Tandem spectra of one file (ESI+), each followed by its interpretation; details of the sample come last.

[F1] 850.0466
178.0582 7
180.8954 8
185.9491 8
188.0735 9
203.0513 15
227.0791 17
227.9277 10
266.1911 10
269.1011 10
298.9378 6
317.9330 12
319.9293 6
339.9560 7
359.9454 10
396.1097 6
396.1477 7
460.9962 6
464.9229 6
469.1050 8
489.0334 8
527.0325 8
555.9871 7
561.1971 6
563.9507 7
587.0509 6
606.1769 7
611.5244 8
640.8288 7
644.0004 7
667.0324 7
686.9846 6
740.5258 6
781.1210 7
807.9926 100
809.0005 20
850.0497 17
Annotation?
No confident match or formula. tR 53 s.

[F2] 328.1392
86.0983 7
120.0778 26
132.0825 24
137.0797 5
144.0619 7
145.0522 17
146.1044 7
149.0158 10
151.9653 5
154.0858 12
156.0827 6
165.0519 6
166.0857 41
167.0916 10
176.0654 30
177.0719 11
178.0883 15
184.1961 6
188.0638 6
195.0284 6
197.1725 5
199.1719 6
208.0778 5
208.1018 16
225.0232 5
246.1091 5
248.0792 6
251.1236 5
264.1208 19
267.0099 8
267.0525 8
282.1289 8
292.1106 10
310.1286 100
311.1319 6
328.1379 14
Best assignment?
Composition C15H22NO7+; not identified further. tR 37 s.
Annotated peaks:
145.0522 C9H7NO+•
154.0858 C8H12NO2+
166.0857 C9H12NO2+
195.0284 C9H7O5+
310.1286 C15H20NO6+ (H2O lost)
328.1379 precursor

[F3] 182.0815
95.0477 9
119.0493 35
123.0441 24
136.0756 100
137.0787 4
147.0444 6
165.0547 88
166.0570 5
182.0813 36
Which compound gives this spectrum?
[M+H]+, C9H11NO3, c1cc(O)ccc1CC(N)C(=O)O, Tyrosine [level 2]. tR 25 s.
Annotated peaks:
119.0493 C8H7O+ (CH5NO2 lost)
123.0441 C7H7O2+ (C2H5NO lost)
136.0756 C8H10NO+ (CH2O2 lost)
147.0444 C9H7O2+ (H2O + NH3 lost)
165.0547 C9H9O3+ (NH3 lost)
182.0813 precursor

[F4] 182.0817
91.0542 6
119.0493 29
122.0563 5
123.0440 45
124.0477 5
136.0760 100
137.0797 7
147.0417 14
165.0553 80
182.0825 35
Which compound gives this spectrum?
Tyrosine, C9H11NO3, [M+H]+, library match (level 2). SMILES NC(Cc1ccc(O)cc1)C(=O)O. tR 25 s.
Annotated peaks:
91.0542 C7H7+ (C2H5NO3 lost)
119.0493 C8H7O+ (CH5NO2 lost)
123.0440 C7H7O2+ (C2H5NO lost)
136.0760 C8H10NO+ (CH2O2 lost)
165.0553 C9H9O3+ (NH3 lost)
182.0825 precursor

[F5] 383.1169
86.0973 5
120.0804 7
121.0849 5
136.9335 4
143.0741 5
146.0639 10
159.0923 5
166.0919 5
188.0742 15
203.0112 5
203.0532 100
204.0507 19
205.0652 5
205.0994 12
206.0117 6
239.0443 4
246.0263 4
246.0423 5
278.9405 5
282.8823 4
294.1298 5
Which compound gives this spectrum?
Composition C12H24NaO12+; not identified further. tR 53 s.
Annotated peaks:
203.0532 C6H12NaO6+

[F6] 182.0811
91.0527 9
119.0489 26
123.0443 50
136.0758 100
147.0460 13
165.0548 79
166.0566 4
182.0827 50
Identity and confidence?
Composition C9H12NO3+; not identified further. tR 24 s.
Annotated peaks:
119.0489 C8H7O+ (CH5NO2 lost)
123.0443 C7H7O2+ (C2H5NO lost)
136.0758 C8H10NO+ (CH2O2 lost)
165.0548 C9H9O3+ (NH3 lost)
182.0827 precursor

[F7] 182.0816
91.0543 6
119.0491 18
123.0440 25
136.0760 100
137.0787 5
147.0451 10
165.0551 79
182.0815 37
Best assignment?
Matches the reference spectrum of Tyrosine. Formula C9H11NO3, ion [M+H]+, structure NC(Cc1ccc(O)cc1)C(=O)O. tR 36 s.
Annotated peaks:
91.0543 C7H7+ (C2H5NO3 lost)
119.0491 C8H7O+ (CH5NO2 lost)
123.0440 C7H7O2+ (C2H5NO lost)
136.0760 C8H10NO+ (CH2O2 lost)
147.0451 C9H7O2+ (H2O + NH3 lost)
165.0551 C9H9O3+ (NH3 lost)
182.0815 precursor

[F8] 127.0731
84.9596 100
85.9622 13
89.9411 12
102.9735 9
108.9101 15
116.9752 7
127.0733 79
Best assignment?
Unknown. tR 52 s.

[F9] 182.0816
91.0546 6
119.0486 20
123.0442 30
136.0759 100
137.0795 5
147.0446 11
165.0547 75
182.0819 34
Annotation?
Composition C9H12NO3+; not identified further. tR 35 s.
Annotated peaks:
91.0546 C7H7+ (C2H5NO3 lost)
119.0486 C8H7O+ (CH5NO2 lost)
123.0442 C7H7O2+ (C2H5NO lost)
136.0759 C8H10NO+ (CH2O2 lost)
147.0446 C9H7O2+ (H2O + NH3 lost)
165.0547 C9H9O3+ (NH3 lost)
182.0819 precursor

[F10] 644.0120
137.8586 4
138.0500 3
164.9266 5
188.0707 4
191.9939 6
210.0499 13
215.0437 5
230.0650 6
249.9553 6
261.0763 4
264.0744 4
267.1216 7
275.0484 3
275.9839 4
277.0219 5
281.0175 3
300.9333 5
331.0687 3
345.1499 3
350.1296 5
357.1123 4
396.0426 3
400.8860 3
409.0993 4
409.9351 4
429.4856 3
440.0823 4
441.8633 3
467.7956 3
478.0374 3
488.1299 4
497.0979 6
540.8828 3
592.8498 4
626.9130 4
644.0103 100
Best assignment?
Not annotated. tR 55 s.

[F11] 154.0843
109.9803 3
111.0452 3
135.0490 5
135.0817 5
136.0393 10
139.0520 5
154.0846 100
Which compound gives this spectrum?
Not annotated. tR 36 s.

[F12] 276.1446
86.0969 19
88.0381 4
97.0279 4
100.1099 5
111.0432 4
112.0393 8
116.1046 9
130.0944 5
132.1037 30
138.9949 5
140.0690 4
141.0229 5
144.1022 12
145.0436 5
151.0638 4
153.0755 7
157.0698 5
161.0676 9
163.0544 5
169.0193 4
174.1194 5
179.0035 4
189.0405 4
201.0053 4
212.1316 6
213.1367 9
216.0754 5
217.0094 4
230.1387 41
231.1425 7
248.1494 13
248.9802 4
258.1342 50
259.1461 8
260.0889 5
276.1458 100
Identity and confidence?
Composition C12H22NO6+; not identified further. Class: Carboxylic acids and derivatives. tR 44 s.
Annotated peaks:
86.0969 C5H12N+
97.0279 C5H5O2+
111.0432 C6H7O2+
112.0393 C5H6NO2+
144.1022 C7H14NO2+
153.0755 C5H13O5+
230.1387 C11H20NO4+ (CH2O2 lost)
248.1494 C11H22NO5+ (CO lost)
258.1342 C12H20NO5+ (H2O lost)
276.1458 precursor

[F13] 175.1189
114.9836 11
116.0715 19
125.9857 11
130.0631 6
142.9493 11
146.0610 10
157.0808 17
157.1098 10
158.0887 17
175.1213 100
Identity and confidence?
No confident match or formula. tR 51 s.

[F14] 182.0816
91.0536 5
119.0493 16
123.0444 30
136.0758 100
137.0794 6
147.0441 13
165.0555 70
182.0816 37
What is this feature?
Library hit: Tyrosine; C9H11NO3; [M+H]+; NC(Cc1ccc(O)cc1)C(=O)O. Regioisomers cannot be ruled out by MS2. tR 34 s.
Annotated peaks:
91.0536 C7H7+ (C2H5NO3 lost)
119.0493 C8H7O+ (CH5NO2 lost)
123.0444 C7H7O2+ (C2H5NO lost)
136.0758 C8H10NO+ (CH2O2 lost)
147.0441 C9H7O2+ (H2O + NH3 lost)
165.0555 C9H9O3+ (NH3 lost)
182.0816 precursor

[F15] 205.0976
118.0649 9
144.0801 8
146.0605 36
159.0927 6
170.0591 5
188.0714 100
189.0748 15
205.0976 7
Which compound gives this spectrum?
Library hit: Tryptophan; C11H12N2O2; [M+H]+; NC(Cc1c[nH]c2ccccc12)C(=O)O. The isomer O=C(O)CNCc1c[nH]c2ccccc12 fits about as well. tR 44 s.
Annotated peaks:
118.0649 C8H8N+ (C3H5NO2 lost)
144.0801 C10H10N+ (CH3NO2 lost)
146.0605 C9H8NO+ (C2H5NO lost)
159.0927 C10H11N2+ (CH2O2 lost)
188.0714 C11H10NO2+ (NH3 lost)
205.0976 precursor

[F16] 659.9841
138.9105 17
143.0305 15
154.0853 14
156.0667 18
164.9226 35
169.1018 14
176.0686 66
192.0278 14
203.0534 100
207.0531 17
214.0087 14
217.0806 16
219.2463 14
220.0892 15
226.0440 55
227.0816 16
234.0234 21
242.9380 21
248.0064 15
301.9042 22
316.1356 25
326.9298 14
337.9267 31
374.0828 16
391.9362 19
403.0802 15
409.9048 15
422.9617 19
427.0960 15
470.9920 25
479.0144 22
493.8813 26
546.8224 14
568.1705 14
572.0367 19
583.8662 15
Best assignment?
No annotation. tR 31 s.

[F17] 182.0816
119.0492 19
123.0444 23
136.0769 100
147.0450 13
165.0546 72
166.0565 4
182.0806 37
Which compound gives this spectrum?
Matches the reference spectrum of Tyrosine. Formula C9H11NO3, ion [M+H]+, structure NC(Cc1ccc(O)cc1)C(=O)O. A positional isomer or stereoisomer could give the same spectrum. tR 27 s.
Annotated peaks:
119.0492 C8H7O+ (CH5NO2 lost)
123.0444 C7H7O2+ (C2H5NO lost)
147.0450 C9H7O2+ (H2O + NH3 lost)
165.0546 C9H9O3+ (NH3 lost)
182.0806 precursor

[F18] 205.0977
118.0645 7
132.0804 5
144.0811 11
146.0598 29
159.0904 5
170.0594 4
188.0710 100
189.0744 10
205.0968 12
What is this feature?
C11H12N2O2, seen as [M+H]+. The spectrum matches Tryptophan, C(=O)(O)C(N)Cc1c[nH]c2ccccc12 (MSI level 2). The spectrum does not separate it from O=C(O)CNCc1c[nH]c2ccccc12. tR 63 s.
Annotated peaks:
118.0645 C8H8N+ (C3H5NO2 lost)
132.0804 C9H10N+ (C2H3NO2 lost)
144.0811 C10H10N+ (CH3NO2 lost)
146.0598 C9H8NO+ (C2H5NO lost)
170.0594 C11H8NO+ (H2O + NH3 lost)
188.0710 C11H10NO2+ (NH3 lost)
205.0968 precursor

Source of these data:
Organism: Homo sapiens
Acquired on: maXis 4G
Preparation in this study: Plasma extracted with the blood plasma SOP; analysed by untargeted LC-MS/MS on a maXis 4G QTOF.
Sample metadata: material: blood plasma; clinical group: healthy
Study: Nobel twin study blood plasma
MassIVE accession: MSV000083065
